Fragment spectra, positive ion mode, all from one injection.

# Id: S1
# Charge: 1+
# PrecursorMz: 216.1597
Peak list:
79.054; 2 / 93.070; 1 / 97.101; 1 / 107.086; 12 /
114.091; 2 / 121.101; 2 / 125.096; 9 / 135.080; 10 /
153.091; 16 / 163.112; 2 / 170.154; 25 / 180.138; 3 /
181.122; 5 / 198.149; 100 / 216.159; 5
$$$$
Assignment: Likely formula C11H21NO3 ([M+H]+, ion C11H22NO3+). Retention 171 s.
Ranked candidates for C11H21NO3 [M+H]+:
  CN(C)C(=O)CCCCCCCC(=O)O (in silico) (19%)
  something else (81%)
Peak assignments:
  216.159: precursor
  198.149: C11H20NO2+ (H2O lost)
  181.122: C11H17O2+ (H2O + NH3 lost)
  170.154: C10H20NO+ (CH2O2 lost)
  153.091: C9H13O2+ (C2H9NO lost)
  135.080: C9H11O+ (C2H11NO2 lost)
  125.096: C8H13O+ (C3H9NO2 lost)
  107.086: C8H11+

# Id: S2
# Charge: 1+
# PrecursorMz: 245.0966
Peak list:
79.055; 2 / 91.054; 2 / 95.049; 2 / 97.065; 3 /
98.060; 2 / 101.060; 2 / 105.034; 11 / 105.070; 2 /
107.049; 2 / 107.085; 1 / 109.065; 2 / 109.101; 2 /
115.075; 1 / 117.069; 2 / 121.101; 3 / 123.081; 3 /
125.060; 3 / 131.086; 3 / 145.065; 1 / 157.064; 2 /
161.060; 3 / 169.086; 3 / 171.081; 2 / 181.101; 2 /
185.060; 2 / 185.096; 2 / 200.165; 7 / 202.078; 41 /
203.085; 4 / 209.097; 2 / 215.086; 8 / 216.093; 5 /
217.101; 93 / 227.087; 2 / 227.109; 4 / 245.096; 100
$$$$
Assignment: Composition C18H13O+; not identified further. Retention 169 s.
Peak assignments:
  245.096: precursor
  217.101: C17H13+ (CO lost)
  215.086: C17H11+ (CH2O lost)
  203.085: C16H11+ (C2H2O lost)
  202.078: C16H10+•
  105.034: C7H5O+

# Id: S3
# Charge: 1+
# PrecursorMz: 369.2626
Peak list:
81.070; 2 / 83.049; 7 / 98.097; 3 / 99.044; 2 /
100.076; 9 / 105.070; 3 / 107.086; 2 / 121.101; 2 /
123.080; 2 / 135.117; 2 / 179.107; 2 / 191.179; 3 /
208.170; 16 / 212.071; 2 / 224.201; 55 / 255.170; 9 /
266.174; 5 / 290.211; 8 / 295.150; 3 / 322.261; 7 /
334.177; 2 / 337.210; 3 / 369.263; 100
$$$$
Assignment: No confident match or formula. Retention 163 s.

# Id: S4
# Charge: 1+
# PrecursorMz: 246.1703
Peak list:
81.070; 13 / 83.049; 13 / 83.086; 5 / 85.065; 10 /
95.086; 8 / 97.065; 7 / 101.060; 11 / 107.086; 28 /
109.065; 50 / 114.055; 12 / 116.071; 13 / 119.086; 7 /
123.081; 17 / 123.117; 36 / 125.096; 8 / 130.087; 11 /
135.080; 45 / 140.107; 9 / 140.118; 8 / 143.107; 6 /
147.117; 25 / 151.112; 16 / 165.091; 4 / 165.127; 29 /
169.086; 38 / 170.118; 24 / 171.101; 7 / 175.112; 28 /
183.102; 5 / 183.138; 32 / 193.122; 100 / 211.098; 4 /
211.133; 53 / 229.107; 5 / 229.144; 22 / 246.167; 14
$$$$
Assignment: Composition C12H24NO4+; not identified further. Retention 161 s.
Peak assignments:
  246.167: precursor
  229.144: C12H21O4+ (NH3 lost)
  211.133: C12H19O3+ (H2O + NH3 lost)
  193.122: C12H17O2+ (2 H2O + NH3 lost)
  183.138: C11H19O2+ (CH5NO2 lost)
  183.102: C10H15O3+ (C2H9NO lost)
  175.112: C12H15O+ (H9NO3 lost)
  171.101: C9H15O3+ (C3H9NO lost)
  170.118: C9H16NO2+ (C3H8O2 lost)
  169.086: C9H13O3+ (C3H11NO lost)
  165.127: C11H17O+ (CH7NO3 lost)
  165.091: C10H13O2+ (C2H11NO2 lost)
  151.112: C10H15O+ (C2H9NO3 lost)
  147.117: C11H15+ (CH9NO4 lost)
  143.107: C8H15O2+
  135.080: C9H11O+
  125.096: C8H13O+
  123.117: C9H15+
  119.086: C9H11+
  109.065: C7H9O+
  107.086: C8H11+
  101.060: C5H9O2+
  97.065: C6H9O+
  95.086: C7H11+
  85.065: C5H9O+
  83.086: C6H11+
  83.049: C5H7O+
  81.070: C6H9+

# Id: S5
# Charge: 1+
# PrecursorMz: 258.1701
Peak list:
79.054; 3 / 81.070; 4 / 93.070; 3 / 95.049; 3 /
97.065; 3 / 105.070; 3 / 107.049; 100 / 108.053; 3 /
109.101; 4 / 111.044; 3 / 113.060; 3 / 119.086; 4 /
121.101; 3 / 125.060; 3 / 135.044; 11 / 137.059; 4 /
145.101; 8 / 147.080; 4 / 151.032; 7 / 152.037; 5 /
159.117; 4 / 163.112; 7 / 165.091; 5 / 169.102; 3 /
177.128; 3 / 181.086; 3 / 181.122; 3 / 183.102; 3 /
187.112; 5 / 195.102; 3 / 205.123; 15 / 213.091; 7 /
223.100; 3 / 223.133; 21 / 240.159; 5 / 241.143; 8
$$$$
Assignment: Composition C13H24NO4+; not identified further. Retention 162 s.
Peak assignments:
  241.143: C13H21O4+ (NH3 lost)
  240.159: C13H22NO3+ (H2O lost)
  223.133: C13H19O3+ (H2O + NH3 lost)
  205.123: C13H17O2+ (2 H2O + NH3 lost)
  187.112: C13H15O+ (H9NO3 lost)
  165.091: C10H13O2+ (C3H11NO2 lost)
  163.112: C11H15O+ (C2H9NO3 lost)
  147.080: C10H11O+
  145.101: C11H13+
  135.044: C8H7O2+
  107.049: C7H7O+

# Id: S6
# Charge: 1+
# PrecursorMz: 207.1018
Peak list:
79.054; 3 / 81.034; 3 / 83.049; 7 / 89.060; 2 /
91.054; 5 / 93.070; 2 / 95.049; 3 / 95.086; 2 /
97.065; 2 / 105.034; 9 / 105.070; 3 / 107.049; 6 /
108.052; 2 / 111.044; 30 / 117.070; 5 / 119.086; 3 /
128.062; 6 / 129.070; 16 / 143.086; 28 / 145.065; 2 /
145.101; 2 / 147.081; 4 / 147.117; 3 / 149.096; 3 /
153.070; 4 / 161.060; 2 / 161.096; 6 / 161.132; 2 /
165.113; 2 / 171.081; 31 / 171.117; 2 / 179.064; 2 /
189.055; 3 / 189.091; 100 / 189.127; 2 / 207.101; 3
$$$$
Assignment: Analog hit: Butylidenephthalide | CCCC=C1OC(=O)c2ccccc21 | [M+H]+ | delta +18.0106 | +H2O. That gives C12H15O3+. The scaffold is a hypothesis. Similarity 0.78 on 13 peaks. Retention 166 s.
Peak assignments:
  207.101: precursor
  189.091: C12H13O2+ (H2O lost)
  171.081: C12H11O+ (2 H2O lost)
  161.096: C11H13O+ (CH2O2 lost)
  161.060: C10H9O2+ (C2H6O lost)
  153.070: C12H9+ (3 H2O lost)
  147.081: C10H11O+ (C2H4O2 lost)
  145.101: C11H13+ (CH2O3 lost)
  145.065: C10H9O+ (C2H6O2 lost)
  143.086: C11H11+ (CH2O2 + H2O lost)
  129.070: C10H9+ (C2H6O3 lost)
  117.070: C9H9+ (C3H6O3 lost)
  105.070: C8H9+
  91.054: C7H7+

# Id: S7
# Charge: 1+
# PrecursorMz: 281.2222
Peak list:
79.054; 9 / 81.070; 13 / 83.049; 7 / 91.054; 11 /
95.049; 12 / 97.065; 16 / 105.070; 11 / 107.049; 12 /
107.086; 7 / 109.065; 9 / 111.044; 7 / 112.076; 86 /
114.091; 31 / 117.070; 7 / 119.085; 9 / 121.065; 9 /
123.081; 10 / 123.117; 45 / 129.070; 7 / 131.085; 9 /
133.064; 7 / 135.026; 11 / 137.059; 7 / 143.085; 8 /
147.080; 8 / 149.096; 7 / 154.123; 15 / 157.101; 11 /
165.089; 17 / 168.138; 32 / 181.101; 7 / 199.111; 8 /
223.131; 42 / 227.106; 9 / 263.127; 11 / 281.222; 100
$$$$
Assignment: Composition C16H29N2O2+; not identified further. Retention 170 s.
Peak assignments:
  281.222: precursor
  168.138: C10H18NO+
  154.123: C9H16NO+
  149.096: C10H13O+
  147.080: C10H11O+
  143.085: C11H11+
  137.059: C8H9O2+
  133.064: C9H9O+
  131.085: C10H11+
  129.070: C10H9+
  123.117: C9H15+
  121.065: C8H9O+
  119.085: C9H11+
  117.070: C9H9+
  114.091: C6H12NO+
  112.076: C6H10NO+
  111.044: C6H7O2+
  109.065: C7H9O+
  107.086: C8H11+
  107.049: C7H7O+
  105.070: C8H9+
  97.065: C6H9O+
  95.049: C6H7O+
  91.054: C7H7+
  83.049: C5H7O+
  81.070: C6H9+
  79.054: C6H7+

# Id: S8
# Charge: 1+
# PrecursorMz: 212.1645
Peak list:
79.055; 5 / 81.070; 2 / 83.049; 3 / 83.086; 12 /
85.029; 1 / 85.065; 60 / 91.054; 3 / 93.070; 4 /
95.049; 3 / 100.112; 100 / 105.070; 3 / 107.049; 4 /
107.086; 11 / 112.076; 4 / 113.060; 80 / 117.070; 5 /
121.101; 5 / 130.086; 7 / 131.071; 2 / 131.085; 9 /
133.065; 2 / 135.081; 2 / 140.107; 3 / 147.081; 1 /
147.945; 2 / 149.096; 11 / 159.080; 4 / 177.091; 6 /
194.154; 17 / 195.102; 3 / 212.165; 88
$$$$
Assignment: Composition C12H22NO2+; not identified further. Retention 172 s.
Peak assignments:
  212.165: precursor
  194.154: C12H20NO+ (H2O lost)
  149.096: C10H13O+ (C2H9NO lost)
  131.085: C10H11+ (C2H11NO2 lost)
  130.086: C6H12NO2+ (C6H10 lost)
  121.101: C9H13+ (C3H9NO2 lost)
  117.070: C9H9+ (C3H13NO2 lost)
  113.060: C6H9O2+ (C6H13N lost)
  112.076: C6H10NO+
  107.086: C8H11+
  107.049: C7H7O+
  100.112: C6H14N+
  93.070: C7H9+
  85.065: C5H9O+
  83.086: C6H11+
  79.055: C6H7+

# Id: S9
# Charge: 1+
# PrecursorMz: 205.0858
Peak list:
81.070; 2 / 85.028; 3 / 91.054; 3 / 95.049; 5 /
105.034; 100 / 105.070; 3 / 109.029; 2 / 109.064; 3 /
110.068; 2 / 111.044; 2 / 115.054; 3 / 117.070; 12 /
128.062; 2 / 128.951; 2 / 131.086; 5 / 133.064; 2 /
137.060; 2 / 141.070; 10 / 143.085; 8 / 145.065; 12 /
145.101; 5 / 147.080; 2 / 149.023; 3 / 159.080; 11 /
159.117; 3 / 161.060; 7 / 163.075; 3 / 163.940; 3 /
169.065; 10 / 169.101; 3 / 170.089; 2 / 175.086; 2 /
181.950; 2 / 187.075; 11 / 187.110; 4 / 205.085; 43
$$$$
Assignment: Composition C12H13O3+; not identified further. Retention 161 s.
Peak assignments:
  205.085: precursor
  187.075: C12H11O2+ (H2O lost)
  169.065: C12H9O+ (2 H2O lost)
  161.060: C10H9O2+ (C2H4O lost)
  159.080: C11H11O+ (CH2O2 lost)
  145.065: C10H9O+ (C2H4O2 lost)
  143.085: C11H11+ (CH2O3 lost)
  141.070: C11H9+ (CH2O2 + H2O lost)
  131.086: C10H11+ (C2H2O3 lost)
  117.070: C9H9+ (C3H4O3 lost)
  105.034: C7H5O+
  95.049: C6H7O+

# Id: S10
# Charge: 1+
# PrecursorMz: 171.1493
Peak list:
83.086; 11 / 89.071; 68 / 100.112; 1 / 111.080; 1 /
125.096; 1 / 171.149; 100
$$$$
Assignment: Likely formula C9H18N2O ([M+H]+, ion C9H19N2O+). Retention 165 s.
Ranked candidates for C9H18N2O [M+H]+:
  2-amino-N-cyclohexylpropanamide, CC(N)C(=O)NC1CCCCC1 (8%)
  2-(methylamino)-N-(1-methylcyclopentyl)acetamide, CNCC(=O)NC1(C)CCCC1 (4%)
  1-Cyclohexyl-3-ethylurea, CCNC(=O)NC1CCCCC1 (4%)
  something else (84%)
Peak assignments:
  171.149: precursor
  89.071: C3H9N2O+ (C6H10 lost)
  83.086: C6H11+ (C3H8N2O lost)

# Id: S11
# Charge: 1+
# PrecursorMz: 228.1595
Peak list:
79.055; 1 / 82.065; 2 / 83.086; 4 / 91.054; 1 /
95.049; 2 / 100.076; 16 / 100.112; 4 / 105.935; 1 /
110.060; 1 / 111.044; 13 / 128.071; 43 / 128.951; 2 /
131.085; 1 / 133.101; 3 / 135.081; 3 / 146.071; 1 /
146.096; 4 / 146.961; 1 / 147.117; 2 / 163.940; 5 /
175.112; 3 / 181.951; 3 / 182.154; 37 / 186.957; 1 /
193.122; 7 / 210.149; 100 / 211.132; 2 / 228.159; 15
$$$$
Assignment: Likely formula C12H21NO3 ([M+H]+, ion C12H22NO3+). Retention 169 s.
Ranked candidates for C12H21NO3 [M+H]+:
  6-(cyclohexylamino)-6-oxohexanoic acid, O=C(O)CCCCC(=O)NC1CCCCC1 (10%)
  something else (90%)
Peak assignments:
  228.159: precursor
  210.149: C12H20NO2+ (H2O lost)
  193.122: C12H17O2+ (H2O + NH3 lost)
  182.154: C11H20NO+ (CH2O2 lost)
  128.071: C6H10NO2+
  111.044: C6H7O2+
  100.076: C5H10NO+
  83.086: C6H11+

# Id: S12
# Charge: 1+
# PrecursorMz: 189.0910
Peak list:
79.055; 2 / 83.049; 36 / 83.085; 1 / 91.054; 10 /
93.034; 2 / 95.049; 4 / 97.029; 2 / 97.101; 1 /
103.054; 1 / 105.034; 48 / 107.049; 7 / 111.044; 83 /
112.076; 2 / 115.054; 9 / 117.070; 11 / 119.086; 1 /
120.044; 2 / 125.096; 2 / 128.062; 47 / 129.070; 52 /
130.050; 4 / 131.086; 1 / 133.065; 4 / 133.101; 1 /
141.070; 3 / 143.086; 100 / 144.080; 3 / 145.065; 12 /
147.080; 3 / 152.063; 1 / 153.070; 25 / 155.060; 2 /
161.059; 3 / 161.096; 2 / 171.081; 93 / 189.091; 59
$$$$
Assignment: Composition C12H13O2+; not identified further. Retention 164 s.
Peak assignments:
  189.091: precursor
  171.081: C12H11O+ (H2O lost)
  153.070: C12H9+ (2 H2O lost)
  145.065: C10H9O+ (C2H4O lost)
  143.086: C11H11+ (CH2O2 lost)
  129.070: C10H9+ (C2H4O2 lost)
  128.062: C10H8+•
  117.070: C9H9+ (C3H4O2 lost)
  115.054: C9H7+ (C3H6O2 lost)
  111.044: C6H7O2+ (C6H6 lost)
  107.049: C7H7O+ (C5H6O lost)
  105.034: C7H5O+ (C5H8O lost)
  91.054: C7H7+ (C5H6O2 lost)
  83.049: C5H7O+

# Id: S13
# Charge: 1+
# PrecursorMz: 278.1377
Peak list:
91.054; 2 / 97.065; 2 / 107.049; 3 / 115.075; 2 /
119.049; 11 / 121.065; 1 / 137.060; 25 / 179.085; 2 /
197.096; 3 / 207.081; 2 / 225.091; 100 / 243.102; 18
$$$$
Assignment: Likely formula C15H16O4 ([M+NH4]+, ion C15H20NO4+). Retention 171 s.
Ranked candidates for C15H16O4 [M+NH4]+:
  OCc1cc(Cc2ccc(O)c(CO)c2)ccc1O (13%)
  OCc1cccc(Cc2cccc(CO)c2O)c1O (11%)
  OCc1ccc(O)c(Cc2cc(CO)ccc2O)c1 (6%)
  something else (70%)
Peak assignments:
  243.102: C15H15O3+ (H2O + NH3 lost)
  225.091: C15H13O2+ (2 H2O + NH3 lost)
  137.060: C8H9O2+
  119.049: C8H7O+

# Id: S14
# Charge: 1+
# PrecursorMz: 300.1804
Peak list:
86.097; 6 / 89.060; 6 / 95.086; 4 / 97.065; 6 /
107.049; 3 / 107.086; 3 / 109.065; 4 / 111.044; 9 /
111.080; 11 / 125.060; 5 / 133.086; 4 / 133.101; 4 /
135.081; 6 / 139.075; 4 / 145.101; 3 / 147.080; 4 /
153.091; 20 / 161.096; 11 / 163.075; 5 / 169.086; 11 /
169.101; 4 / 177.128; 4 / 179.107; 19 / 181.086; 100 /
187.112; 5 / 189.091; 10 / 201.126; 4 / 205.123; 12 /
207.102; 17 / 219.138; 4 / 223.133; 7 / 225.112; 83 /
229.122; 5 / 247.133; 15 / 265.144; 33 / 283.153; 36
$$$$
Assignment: Composition C15H26NO5+; not identified further. Retention 161 s.
Peak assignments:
  283.153: C15H23O5+ (NH3 lost)
  265.144: C15H21O4+ (H2O + NH3 lost)
  247.133: C15H19O3+ (2 H2O + NH3 lost)
  229.122: C15H17O2+ (H9NO3 lost)
  225.112: C12H17O4+ (C3H9NO lost)
  223.133: C13H19O3+ (C2H7NO2 lost)
  219.138: C14H19O2+ (CH7NO3 lost)
  207.102: C12H15O3+ (C3H11NO2 lost)
  205.123: C13H17O2+ (C2H9NO3 lost)
  189.091: C12H13O2+
  187.112: C13H15O+
  181.086: C10H13O3+
  179.107: C11H15O2+
  177.128: C12H17O+
  169.086: C9H13O3+
  163.075: C10H11O2+
  161.096: C11H13O+
  153.091: C9H13O2+
  147.080: C10H11O+
  139.075: C8H11O2+
  135.081: C9H11O+
  133.086: C6H13O3+
  125.060: C7H9O2+
  111.080: C7H11O+
  111.044: C6H7O2+
  97.065: C6H9O+
  89.060: C4H9O2+

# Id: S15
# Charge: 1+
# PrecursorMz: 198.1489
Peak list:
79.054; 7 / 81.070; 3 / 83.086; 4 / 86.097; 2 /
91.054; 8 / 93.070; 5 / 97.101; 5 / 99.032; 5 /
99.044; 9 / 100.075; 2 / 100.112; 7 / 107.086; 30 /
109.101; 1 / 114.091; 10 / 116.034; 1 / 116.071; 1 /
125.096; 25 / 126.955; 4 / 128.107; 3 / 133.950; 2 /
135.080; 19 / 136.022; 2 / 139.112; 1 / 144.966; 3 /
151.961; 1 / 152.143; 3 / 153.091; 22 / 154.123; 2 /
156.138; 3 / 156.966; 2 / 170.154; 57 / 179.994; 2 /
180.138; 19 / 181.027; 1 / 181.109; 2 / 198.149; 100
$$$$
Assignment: Composition C11H20NO2+; not identified further. Retention 169 s.
Peak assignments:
  198.149: precursor
  180.138: C11H18NO+ (H2O lost)
  170.154: C10H20NO+ (CO lost)
  156.138: C9H18NO+ (C2H2O lost)
  153.091: C9H13O2+ (C2H7N lost)
  152.143: C10H18N+ (CH2O2 lost)
  135.080: C9H11O+ (C2H9NO lost)
  128.107: C7H14NO+ (C4H6O lost)
  125.096: C8H13O+ (C3H7NO lost)
  114.091: C6H12NO+ (C5H8O lost)
  107.086: C8H11+ (C3H9NO2 lost)
  100.112: C6H14N+ (C5H6O2 lost)
  100.075: C5H10NO+ (C6H10O lost)
  99.044: C5H7O2+ (C6H13N lost)
  97.101: C7H13+
  93.070: C7H9+
  91.054: C7H7+
  83.086: C6H11+
  81.070: C6H9+
  79.054: C6H7+

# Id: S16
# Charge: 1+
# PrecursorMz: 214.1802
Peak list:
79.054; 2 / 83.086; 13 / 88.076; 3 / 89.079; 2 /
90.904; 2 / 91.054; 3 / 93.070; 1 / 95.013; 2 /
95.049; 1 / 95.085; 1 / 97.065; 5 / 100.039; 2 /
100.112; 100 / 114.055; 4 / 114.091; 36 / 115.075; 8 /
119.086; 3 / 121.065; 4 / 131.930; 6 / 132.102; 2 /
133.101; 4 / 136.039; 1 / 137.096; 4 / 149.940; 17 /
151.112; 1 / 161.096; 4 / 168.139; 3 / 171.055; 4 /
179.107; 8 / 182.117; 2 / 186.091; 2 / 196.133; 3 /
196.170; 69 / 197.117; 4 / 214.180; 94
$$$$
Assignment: Composition C12H24NO2+; not identified further. Retention 166 s.
Peak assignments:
  214.180: precursor
  196.170: C12H22NO+ (H2O lost)
  115.075: C6H11O2+ (C6H13N lost)
  114.091: C6H12NO+
  100.112: C6H14N+
  97.065: C6H9O+
  83.086: C6H11+

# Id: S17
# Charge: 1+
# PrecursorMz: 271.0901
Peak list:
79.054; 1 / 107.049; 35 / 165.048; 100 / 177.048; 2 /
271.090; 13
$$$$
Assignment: Likely formula C15H14N2OS ([M+H]+, ion C15H15N2OS+). Retention 167 s.
Peak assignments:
  271.090: precursor
  165.048: C8H9N2S+
  107.049: C7H7O+

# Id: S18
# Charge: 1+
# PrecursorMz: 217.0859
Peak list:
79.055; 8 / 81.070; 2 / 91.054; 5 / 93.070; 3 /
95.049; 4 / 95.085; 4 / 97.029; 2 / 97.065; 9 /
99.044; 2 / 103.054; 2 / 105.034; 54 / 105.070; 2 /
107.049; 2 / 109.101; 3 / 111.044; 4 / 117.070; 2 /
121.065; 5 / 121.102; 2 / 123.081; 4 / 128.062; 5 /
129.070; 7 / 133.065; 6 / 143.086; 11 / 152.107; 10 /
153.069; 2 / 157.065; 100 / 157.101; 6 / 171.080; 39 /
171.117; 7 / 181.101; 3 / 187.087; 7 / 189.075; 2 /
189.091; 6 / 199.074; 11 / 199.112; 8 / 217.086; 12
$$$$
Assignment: Composition C13H13O3+; not identified further. Retention 162 s.
Peak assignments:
  217.086: precursor
  189.091: C12H13O2+ (CO lost)
  171.080: C12H11O+ (CH2O2 lost)
  157.065: C11H9O+ (C2H4O2 lost)
  143.086: C11H11+ (C2H2O3 lost)
  133.065: C9H9O+ (C4H4O2 lost)
  129.070: C10H9+ (C3H4O3 lost)
  121.065: C8H9O+ (C5H4O2 lost)
  105.034: C7H5O+
  97.065: C6H9O+
  91.054: C7H7+
  79.055: C6H7+

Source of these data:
Organism or sample type: Marinobacter
Mass spectrometer: Q Exactive
Preparation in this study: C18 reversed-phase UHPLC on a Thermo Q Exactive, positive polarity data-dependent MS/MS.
Run details: treatment: iron 3 mM
Data set: Bacterial inhibitory zone exp 20190118
